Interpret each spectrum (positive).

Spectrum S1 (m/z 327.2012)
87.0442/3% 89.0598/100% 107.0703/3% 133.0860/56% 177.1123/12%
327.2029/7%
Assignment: Ion formula C14H31O8+; adduct and structure open. Confidence 1.00. Elutes at 3.2 min.
Fragment ions: 327.2029 = C14H31O8+ precursor | 177.1123 = C8H17O4+ | 133.0860 = C6H13O3+ | 89.0598 = C4H9O2+

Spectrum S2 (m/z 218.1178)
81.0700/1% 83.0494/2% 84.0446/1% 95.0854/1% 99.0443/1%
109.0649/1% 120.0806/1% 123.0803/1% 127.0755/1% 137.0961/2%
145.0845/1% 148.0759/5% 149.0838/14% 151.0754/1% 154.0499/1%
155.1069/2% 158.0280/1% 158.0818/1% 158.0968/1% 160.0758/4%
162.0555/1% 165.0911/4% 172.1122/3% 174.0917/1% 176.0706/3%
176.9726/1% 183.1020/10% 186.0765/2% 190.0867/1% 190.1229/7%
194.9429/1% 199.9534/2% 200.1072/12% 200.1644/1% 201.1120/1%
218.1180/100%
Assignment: Ion formula C13H16NO2+; adduct and structure open. Confidence 0.99. Elutes at 3.2 min.
Fragment ions: 218.1180 = C13H16NO2+ precursor | 200.1072 = C13H14NO+ (loss of H2O) | 190.1229 = C12H16NO+ (loss of CO) | 190.0867 = C11H12NO2+ (loss of C2H4) | 176.0706 = C10H10NO2+ (loss of C3H6) | 174.0917 = C11H12NO+ (loss of C2H4O) | 172.1122 = C12H14N+ (loss of CH2O2) | 165.0911 = C10H13O2+ (loss of C3H3N) | 162.0555 = C9H8NO2+ (loss of C4H8) | 160.0758 = C10H10NO+ (loss of C3H6O) | 158.0968 = C11H12N+ (loss of C2H4O2) | 151.0754 = C9H11O2+ (loss of C4H5N) | 149.0838 = C9H11NO+• | 148.0759 = C9H10NO+ (loss of C4H6O) | 137.0961 = C9H13O+ (loss of C4H3NO) | 127.0755 = C7H11O2+ (loss of C6H5N) | 123.0803 = C8H11O+ (loss of C5H5NO) | 120.0806 = C8H10N+ (loss of C5H6O2) | 109.0649 = C7H9O+ | 99.0443 = C5H7O2+ | 95.0854 = C7H11+ | 84.0446 = C4H6NO+ | 83.0494 = C5H7O+ | 81.0700 = C6H9+

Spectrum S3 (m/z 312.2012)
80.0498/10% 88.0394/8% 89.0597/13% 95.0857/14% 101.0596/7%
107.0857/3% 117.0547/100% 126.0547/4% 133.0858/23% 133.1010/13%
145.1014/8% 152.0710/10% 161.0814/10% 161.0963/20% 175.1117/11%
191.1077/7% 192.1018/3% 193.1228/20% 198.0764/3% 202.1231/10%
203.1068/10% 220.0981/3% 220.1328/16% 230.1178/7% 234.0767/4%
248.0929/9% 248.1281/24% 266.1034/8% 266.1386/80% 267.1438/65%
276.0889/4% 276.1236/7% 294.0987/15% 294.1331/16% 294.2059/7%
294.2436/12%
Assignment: Ion C13H30NO7+, likely [M+NH4]+ of C13H26O7; structure open. Confidence 0.98. Elutes at 3.2 min.
Fragment ions: 267.1438 = C11H23O7+ (loss of C2H7N) | 193.1228 = C12H17O2+ | 161.0963 = C11H13O+ | 161.0814 = C7H13O4+ | 152.0710 = C8H10NO2+ | 145.1014 = C11H13+ | 133.1010 = C10H13+ | 133.0858 = C6H13O3+ | 117.0547 = C5H9O3+ | 101.0596 = C5H9O2+ | 95.0857 = C7H11+ | 89.0597 = C4H9O2+
Ranked candidates for C13H26O7 [M+NH4]+: CCOCCOCCOCCOCCOCC(=O)OC 11% | other 89%

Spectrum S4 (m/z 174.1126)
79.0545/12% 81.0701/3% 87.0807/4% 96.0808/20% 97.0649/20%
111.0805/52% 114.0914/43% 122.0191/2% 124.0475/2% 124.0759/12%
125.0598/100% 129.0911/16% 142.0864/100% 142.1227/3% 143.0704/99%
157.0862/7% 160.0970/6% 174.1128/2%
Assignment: Ion C8H16NO3+, likely [M+H]+ of C8H15NO3; structure open. Confidence 0.90. Elutes at 3.5 min.
Fragment ions: 174.1128 = C8H16NO3+ precursor | 160.0970 = C7H14NO3+ (loss of CH2) | 157.0862 = C8H13O3+ (loss of NH3) | 143.0704 = C7H11O3+ (loss of CH5N) | 142.0864 = C7H12NO2+ (loss of CH4O) | 129.0911 = C7H13O2+ (loss of CH3NO) | 125.0598 = C7H9O2+ (loss of CH7NO) | 124.0759 = C7H10NO+ (loss of CH6O2) | 114.0914 = C6H12NO+ (loss of C2H4O2) | 111.0805 = C7H11O+ (loss of CH5NO2) | 97.0649 = C6H9O+ (loss of C2H7NO2) | 96.0808 = C6H10N+ (loss of C2H6O3) | 79.0545 = C6H7+ (loss of C2H9NO3)

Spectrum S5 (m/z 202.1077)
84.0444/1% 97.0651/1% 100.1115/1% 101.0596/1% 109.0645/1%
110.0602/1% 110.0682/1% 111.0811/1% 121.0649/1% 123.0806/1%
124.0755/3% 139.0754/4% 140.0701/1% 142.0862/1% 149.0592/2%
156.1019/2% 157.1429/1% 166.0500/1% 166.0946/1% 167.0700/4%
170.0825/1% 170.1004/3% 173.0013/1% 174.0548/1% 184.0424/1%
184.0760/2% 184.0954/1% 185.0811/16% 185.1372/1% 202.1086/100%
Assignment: Ion formula C9H16NO4+; adduct and structure open. Confidence 0.99. Elutes at 3.6 min.
Fragment ions: 202.1086 = C9H16NO4+ precursor | 185.0811 = C9H13O4+ (loss of NH3) | 167.0700 = C9H11O3+ (loss of H2O + NH3) | 156.1019 = C8H14NO2+ (loss of CH2O2) | 149.0592 = C9H9O2+ (loss of 2 H2O + NH3) | 142.0862 = C7H12NO2+ (loss of C2H4O2) | 140.0701 = C7H10NO2+ (loss of C2H6O2) | 139.0754 = C8H11O2+ (loss of CH5NO2) | 124.0755 = C7H10NO+ (loss of C2H6O3) | 123.0806 = C8H11O+ (loss of CH5NO3) | 121.0649 = C8H9O+ (loss of CH7NO3) | 111.0811 = C7H11O+ (loss of C2H5NO3) | 110.0602 = C6H8NO+ (loss of C3H8O3) | 109.0645 = C7H9O+ (loss of C2H7NO3) | 101.0596 = C5H9O2+ | 97.0651 = C6H9O+

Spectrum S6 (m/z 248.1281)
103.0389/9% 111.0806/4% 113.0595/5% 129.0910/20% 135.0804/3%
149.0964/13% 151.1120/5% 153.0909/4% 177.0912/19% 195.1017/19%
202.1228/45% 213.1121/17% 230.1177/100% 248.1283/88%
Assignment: Ion C14H18NO3+, likely [M+H]+ of C14H17NO3; structure open. Confidence 0.86. Elutes at 3.7 min.
Fragment ions: 248.1283 = C14H18NO3+ precursor | 230.1177 = C14H16NO2+ (loss of H2O) | 202.1228 = C13H16NO+ (loss of CH2O2) | 195.1017 = C11H15O3+ (loss of C3H3N) | 177.0912 = C11H13O2+ (loss of C3H5NO) | 153.0909 = C9H13O2+ (loss of C5H5NO) | 151.1120 = C10H15O+ (loss of C4H3NO2) | 149.0964 = C10H13O+ (loss of C4H5NO2) | 129.0910 = C7H13O2+ | 113.0595 = C6H9O2+ | 103.0389 = C4H7O3+

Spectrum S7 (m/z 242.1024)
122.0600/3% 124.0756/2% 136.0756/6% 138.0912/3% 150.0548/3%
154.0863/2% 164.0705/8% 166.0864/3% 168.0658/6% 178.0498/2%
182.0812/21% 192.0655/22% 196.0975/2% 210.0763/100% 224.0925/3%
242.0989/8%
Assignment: Ion C11H16NO5+, likely [M+H]+ of C11H15NO5; structure open. Confidence 0.89. Elutes at 3.8 min.
Fragment ions: 210.0763 = C10H12NO4+ (loss of CH4O) | 192.0655 = C10H10NO3+ (loss of CH6O2) | 182.0812 = C9H12NO3+ (loss of C2H4O2) | 168.0658 = C8H10NO3+ (loss of C3H6O2) | 164.0705 = C9H10NO2+ (loss of C2H6O3) | 136.0756 = C8H10NO+

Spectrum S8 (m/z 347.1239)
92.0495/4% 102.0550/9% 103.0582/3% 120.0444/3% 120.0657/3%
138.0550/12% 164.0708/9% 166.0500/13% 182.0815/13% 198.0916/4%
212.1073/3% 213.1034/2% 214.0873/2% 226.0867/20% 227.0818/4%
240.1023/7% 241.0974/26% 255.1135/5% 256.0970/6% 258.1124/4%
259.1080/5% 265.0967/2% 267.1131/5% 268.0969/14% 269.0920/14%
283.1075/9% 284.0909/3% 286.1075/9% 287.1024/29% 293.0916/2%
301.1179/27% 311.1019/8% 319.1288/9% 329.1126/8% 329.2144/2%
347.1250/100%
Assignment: Ion C17H19N2O6+, likely [M+H]+ of C17H18N2O6; structure open. Confidence 0.81. Elutes at 4.1 min.
Fragment ions: 347.1250 = C17H19N2O6+ precursor | 329.1126 = C17H17N2O5+ (loss of H2O) | 319.1288 = C16H19N2O5+ (loss of CO) | 311.1019 = C17H15N2O4+ (loss of 2 H2O) | 301.1179 = C16H17N2O4+ (loss of CH2O2) | 293.0916 = C17H13N2O3+ (loss of 3 H2O) | 287.1024 = C15H15N2O4+ (loss of C2H4O2) | 286.1075 = C16H16NO4+ (loss of CH3NO2) | 284.0909 = C16H14NO4+ (loss of CH5NO2) | 283.1075 = C16H15N2O3+ (loss of CH2O2 + H2O) | 269.0920 = C15H13N2O3+ (loss of C2H6O3) | 268.0969 = C16H14NO3+ (loss of CH5NO3) | 267.1131 = C16H15N2O2+ (loss of CH4O4) | 265.0967 = C16H13N2O2+ (loss of CH6O4) | 259.1080 = C14H15N2O3+ (loss of C3H4O3) | 258.1124 = C15H16NO3+ (loss of C2H3NO3) | 256.0970 = C15H14NO3+ (loss of C2H5NO3) | 255.1135 = C15H15N2O2+ (loss of C2H4O4) | 241.0974 = C14H13N2O2+ | 240.1023 = C15H14NO2+ | 227.0818 = C13H11N2O2+ | 226.0867 = C14H12NO2+ | 214.0873 = C13H12NO2+ | 213.1034 = C13H13N2O+ | 212.1073 = C14H14NO+ | 198.0916 = C13H12NO+ | 182.0815 = C9H12NO3+ | 166.0500 = C8H8NO3+ | 164.0708 = C9H10NO2+ | 138.0550 = C7H8NO2+ | 120.0657 = C4H10NO3+ | 120.0444 = C7H6NO+ | 102.0550 = C4H8NO2+ | 92.0495 = C6H6N+

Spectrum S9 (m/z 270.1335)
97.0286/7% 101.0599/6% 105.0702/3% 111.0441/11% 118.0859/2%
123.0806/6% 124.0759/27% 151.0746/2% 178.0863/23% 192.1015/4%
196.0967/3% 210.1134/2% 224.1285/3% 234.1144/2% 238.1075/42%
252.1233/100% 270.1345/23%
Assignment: Ion C13H20NO5+, likely [M+H]+ of C13H19NO5; structure open. Confidence 0.86. Elutes at 4.1 min.
Fragment ions: 270.1345 = C13H20NO5+ precursor | 252.1233 = C13H18NO4+ (loss of H2O) | 238.1075 = C12H16NO4+ (loss of CH4O) | 192.1015 = C11H14NO2+ (loss of C2H6O3) | 178.0863 = C10H12NO2+ (loss of C3H8O3) | 124.0759 = C7H10NO+ | 123.0806 = C8H11O+ | 111.0441 = C6H7O2+ | 101.0599 = C5H9O2+ | 97.0286 = C5H5O2+

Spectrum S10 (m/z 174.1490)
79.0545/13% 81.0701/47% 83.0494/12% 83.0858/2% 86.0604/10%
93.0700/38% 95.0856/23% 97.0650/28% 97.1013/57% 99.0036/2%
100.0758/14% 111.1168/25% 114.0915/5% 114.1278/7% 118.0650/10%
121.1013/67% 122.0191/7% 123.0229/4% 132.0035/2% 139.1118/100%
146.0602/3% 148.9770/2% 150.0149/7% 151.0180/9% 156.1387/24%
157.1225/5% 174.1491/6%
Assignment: Ion formula C9H20NO2+; adduct and structure open. Confidence 1.00. Elutes at 4.1 min.
Fragment ions: 174.1491 = C9H20NO2+ precursor | 157.1225 = C9H17O2+ (loss of NH3) | 156.1387 = C9H18NO+ (loss of H2O) | 139.1118 = C9H15O+ (loss of H2O + NH3) | 121.1013 = C9H13+ (loss of 2 H2O + NH3) | 114.1278 = C7H16N+ (loss of C2H4O2) | 114.0915 = C6H12NO+ (loss of C3H8O) | 111.1168 = C8H15+ (loss of CH5NO2) | 100.0758 = C5H10NO+ (loss of C4H10O) | 97.1013 = C7H13+ (loss of C2H7NO2) | 97.0650 = C6H9O+ (loss of C3H11NO) | 95.0856 = C7H11+ (loss of C2H9NO2) | 93.0700 = C7H9+ (loss of C2H11NO2) | 86.0604 = C4H8NO+ (loss of C5H12O) | 83.0494 = C5H7O+ (loss of C4H13NO) | 81.0701 = C6H9+ (loss of C3H11NO2) | 79.0545 = C6H7+ (loss of C3H13NO2)

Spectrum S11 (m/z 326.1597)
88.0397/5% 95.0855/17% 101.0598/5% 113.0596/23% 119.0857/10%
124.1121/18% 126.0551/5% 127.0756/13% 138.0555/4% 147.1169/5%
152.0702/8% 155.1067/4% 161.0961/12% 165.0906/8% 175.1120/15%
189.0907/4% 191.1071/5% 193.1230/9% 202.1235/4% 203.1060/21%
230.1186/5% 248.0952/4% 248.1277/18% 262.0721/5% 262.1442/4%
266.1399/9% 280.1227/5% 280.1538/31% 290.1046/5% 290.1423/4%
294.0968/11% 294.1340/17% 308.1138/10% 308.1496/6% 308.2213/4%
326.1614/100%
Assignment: Ion C16H24NO6+, likely [M+H]+ of C16H23NO6; structure open. Confidence 0.84. Elutes at 4.4 min.
Fragment ions: 326.1614 = C16H24NO6+ precursor | 308.1496 = C16H22NO5+ (loss of H2O) | 294.1340 = C15H20NO5+ (loss of CH4O) | 280.1538 = C15H22NO4+ (loss of CH2O2) | 266.1399 = C14H20NO4+ (loss of C2H4O2) | 262.1442 = C15H20NO3+ (loss of CH2O2 + H2O) | 248.1277 = C14H18NO3+ (loss of C2H6O3) | 230.1186 = C14H16NO2+ (loss of C2H8O4) | 203.1060 = C13H15O2+ | 202.1235 = C13H16NO+ | 193.1230 = C12H17O2+ | 191.1071 = C12H15O2+ | 189.0907 = C12H13O2+ | 175.1120 = C12H15O+ | 165.0906 = C10H13O2+ | 161.0961 = C11H13O+ | 155.1067 = C9H15O2+ | 152.0702 = C8H10NO2+ | 147.1169 = C11H15+ | 138.0555 = C7H8NO2+ | 127.0756 = C7H11O2+ | 126.0551 = C6H8NO2+ | 124.1121 = C8H14N+ | 119.0857 = C9H11+ | 113.0596 = C6H9O2+ | 101.0598 = C5H9O2+ | 95.0855 = C7H11+ | 88.0397 = C3H6NO2+

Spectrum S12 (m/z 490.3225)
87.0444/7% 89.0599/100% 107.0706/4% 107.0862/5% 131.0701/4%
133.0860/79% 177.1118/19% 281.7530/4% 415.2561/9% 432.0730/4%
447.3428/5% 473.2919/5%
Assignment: Ion C21H48NO11+, likely [M+NH4]+ of C21H44O11; structure open. Confidence 0.98. Elutes at 4.4 min.
Fragment ions: 415.2561 = C18H39O10+ (loss of C3H9NO) | 177.1118 = C8H17O4+ | 133.0860 = C6H13O3+ | 131.0701 = C6H11O3+ | 107.0862 = C8H11+ | 89.0599 = C4H9O2+ | 87.0444 = C4H7O2+
Ranked candidates for C21H44O11 [M+NH4]+: COCCOCCOCCOCCOCCOCCOCCOCCOCCOCCO 30% | OCCOCCOCCOCCOCCCOCCOCCOCCOCCOCCO (in silico) 3% | CC(O)COCCOCCOCCOCCOCCOCCOCCOCCOCCO 3% | other 64%

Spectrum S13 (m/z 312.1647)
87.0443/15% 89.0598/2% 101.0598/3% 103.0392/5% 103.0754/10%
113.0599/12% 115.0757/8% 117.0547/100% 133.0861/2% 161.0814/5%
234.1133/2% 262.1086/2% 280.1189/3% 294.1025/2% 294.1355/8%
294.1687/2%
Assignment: Ion C12H26NO8+, likely [M+NH4]+ of C12H22O8; structure open. Confidence 0.93. Elutes at 4.4 min.
Fragment ions: 161.0814 = C7H13O4+ | 117.0547 = C5H9O3+ | 115.0757 = C6H11O2+ | 113.0599 = C6H9O2+ | 103.0754 = C5H11O2+ | 103.0392 = C4H7O3+ | 87.0443 = C4H7O2+

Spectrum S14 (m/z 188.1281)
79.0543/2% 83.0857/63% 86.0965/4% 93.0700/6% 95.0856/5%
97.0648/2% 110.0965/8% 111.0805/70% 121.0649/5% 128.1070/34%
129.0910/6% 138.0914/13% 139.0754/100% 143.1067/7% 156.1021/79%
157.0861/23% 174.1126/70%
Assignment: Ion C9H18NO3+, likely [M+H]+ of C9H17NO3; structure open. Class: Fatty Acyls. Confidence 0.93. Elutes at 4.5 min.
Fragment ions: 174.1126 = C8H16NO3+ (loss of CH2) | 157.0861 = C8H13O3+ (loss of CH5N) | 156.1021 = C8H14NO2+ (loss of CH4O) | 143.1067 = C8H15O2+ (loss of CH3NO) | 139.0754 = C8H11O2+ (loss of CH7NO) | 138.0914 = C8H12NO+ (loss of CH6O2) | 129.0910 = C7H13O2+ (loss of C2H5NO) | 128.1070 = C7H14NO+ (loss of C2H4O2) | 121.0649 = C8H9O+ (loss of CH9NO2) | 111.0805 = C7H11O+ (loss of C2H7NO2) | 110.0965 = C7H12N+ (loss of C2H6O3) | 95.0856 = C7H11+ (loss of C2H7NO3) | 93.0700 = C7H9+ (loss of C2H9NO3) | 83.0857 = C6H11+
Ranked candidates for C9H17NO3 [M+H]+: methyl 8-amino-8-oxooctanoate, COC(=O)CCCCCCC(N)=O 35% | 9-amino-9-oxononanoic acid, NC(=O)CCCCCCCC(=O)O 4% | other 61%

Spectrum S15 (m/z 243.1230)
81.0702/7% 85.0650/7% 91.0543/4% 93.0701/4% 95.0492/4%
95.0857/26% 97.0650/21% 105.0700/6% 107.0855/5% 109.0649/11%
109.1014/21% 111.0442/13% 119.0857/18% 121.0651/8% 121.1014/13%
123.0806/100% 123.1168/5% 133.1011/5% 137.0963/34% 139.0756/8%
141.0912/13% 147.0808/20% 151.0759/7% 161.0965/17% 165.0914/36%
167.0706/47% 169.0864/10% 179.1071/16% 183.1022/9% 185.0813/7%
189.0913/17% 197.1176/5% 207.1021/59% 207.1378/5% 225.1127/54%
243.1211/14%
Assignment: Ion C12H19O5+, likely [M+H]+ of C12H18O5; structure open. Confidence 0.75. Elutes at 4.9 min.
Fragment ions: 243.1211 = C12H19O5+ precursor | 225.1127 = C12H17O4+ (loss of H2O) | 207.1021 = C12H15O3+ (loss of 2 H2O) | 197.1176 = C11H17O3+ (loss of CH2O2) | 189.0913 = C12H13O2+ (loss of 3 H2O) | 185.0813 = C9H13O4+ (loss of C3H6O) | 183.1022 = C10H15O3+ (loss of C2H4O2) | 179.1071 = C11H15O2+ (loss of CH2O2 + H2O) | 169.0864 = C9H13O3+ (loss of C3H6O2) | 167.0706 = C9H11O3+ (loss of C3H8O2) | 165.0914 = C10H13O2+ (loss of C2H6O3) | 161.0965 = C11H13O+ (loss of CH6O4) | 151.0759 = C9H11O2+ (loss of C3H8O3) | 147.0808 = C10H11O+ (loss of C2H8O4) | 141.0912 = C8H13O2+ | 139.0756 = C8H11O2+ | 137.0963 = C9H13O+ | 133.1011 = C10H13+ | 123.1168 = C9H15+ | 123.0806 = C8H11O+ | 121.1014 = C9H13+ | 121.0651 = C8H9O+ | 119.0857 = C9H11+ | 111.0442 = C6H7O2+ | 109.1014 = C8H13+ | 109.0649 = C7H9O+ | 107.0855 = C8H11+ | 105.0700 = C8H9+ | 97.0650 = C6H9O+ | 95.0857 = C7H11+ | 95.0492 = C6H7O+ | 93.0701 = C7H9+ | 91.0543 = C7H7+ | 85.0650 = C5H9O+ | 81.0702 = C6H9+

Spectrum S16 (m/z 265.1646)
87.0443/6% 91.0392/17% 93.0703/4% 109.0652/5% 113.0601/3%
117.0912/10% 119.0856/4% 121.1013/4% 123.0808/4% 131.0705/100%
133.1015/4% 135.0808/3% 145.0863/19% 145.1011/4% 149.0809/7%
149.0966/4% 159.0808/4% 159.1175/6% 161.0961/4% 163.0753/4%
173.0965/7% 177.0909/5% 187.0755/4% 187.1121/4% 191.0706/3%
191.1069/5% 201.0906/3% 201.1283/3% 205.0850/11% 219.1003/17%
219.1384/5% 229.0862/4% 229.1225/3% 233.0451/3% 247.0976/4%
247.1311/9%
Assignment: Ion C12H25O6+, likely [M+H]+ of C12H24O6; structure open. Confidence 0.93. Elutes at 5.0 min.
Fragment ions: 177.0909 = C11H13O2+ (loss of CH12O4) | 149.0966 = C10H13O+ | 149.0809 = C6H13O4+ | 145.1011 = C11H13+ | 145.0863 = C7H13O3+ | 133.1015 = C10H13+ | 131.0705 = C6H11O3+ | 123.0808 = C8H11O+ | 117.0912 = C6H13O2+ | 109.0652 = C7H9O+ | 91.0392 = C3H7O3+ | 87.0443 = C4H7O2+

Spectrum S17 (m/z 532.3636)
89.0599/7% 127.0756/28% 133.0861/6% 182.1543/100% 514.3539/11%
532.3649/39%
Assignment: Best ion formula, uncertain: C31H50NO6+. Confidence 0.81. Elutes at 5.3 min.
Fragment ions: 532.3649 = C31H50NO6+ precursor | 514.3539 = C31H48NO5+ (loss of H2O) | 182.1543 = C11H20NO+ | 127.0756 = C7H11O2+

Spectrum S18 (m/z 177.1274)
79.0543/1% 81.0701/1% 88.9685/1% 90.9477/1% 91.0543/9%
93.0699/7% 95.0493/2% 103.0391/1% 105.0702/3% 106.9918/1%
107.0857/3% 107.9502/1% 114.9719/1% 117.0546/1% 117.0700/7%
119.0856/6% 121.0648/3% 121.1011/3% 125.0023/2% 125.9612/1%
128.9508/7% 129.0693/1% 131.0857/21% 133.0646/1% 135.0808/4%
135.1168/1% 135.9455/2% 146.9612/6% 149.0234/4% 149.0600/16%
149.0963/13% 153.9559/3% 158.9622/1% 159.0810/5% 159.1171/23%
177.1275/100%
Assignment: Ion formula C12H17O+; adduct and structure open. Confidence 1.00. Elutes at 5.3 min.
Fragment ions: 177.1275 = C12H17O+ precursor | 159.1171 = C12H15+ (loss of H2O) | 149.0963 = C10H13O+ (loss of C2H4) | 135.0808 = C9H11O+ (loss of C3H6) | 131.0857 = C10H11+ (loss of C2H6O) | 121.1011 = C9H13+ (loss of C3H4O) | 121.0648 = C8H9O+ (loss of C4H8) | 119.0856 = C9H11+ (loss of C3H6O) | 117.0700 = C9H9+ (loss of C3H8O) | 107.0857 = C8H11+ (loss of C4H6O) | 105.0702 = C8H9+ (loss of C4H8O) | 95.0493 = C6H7O+ (loss of C6H10) | 93.0699 = C7H9+ (loss of C5H8O) | 91.0543 = C7H7+ (loss of C5H10O) | 81.0701 = C6H9+ (loss of C6H8O)

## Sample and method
Organism: Pseudo-nitzschia delicatissima
MS platform: Q-Exactive
Extract: filtered (DOM)
Material: culture dissolved organic matter
Dataset: Pseudonitzschia Metabolomes
Keywords: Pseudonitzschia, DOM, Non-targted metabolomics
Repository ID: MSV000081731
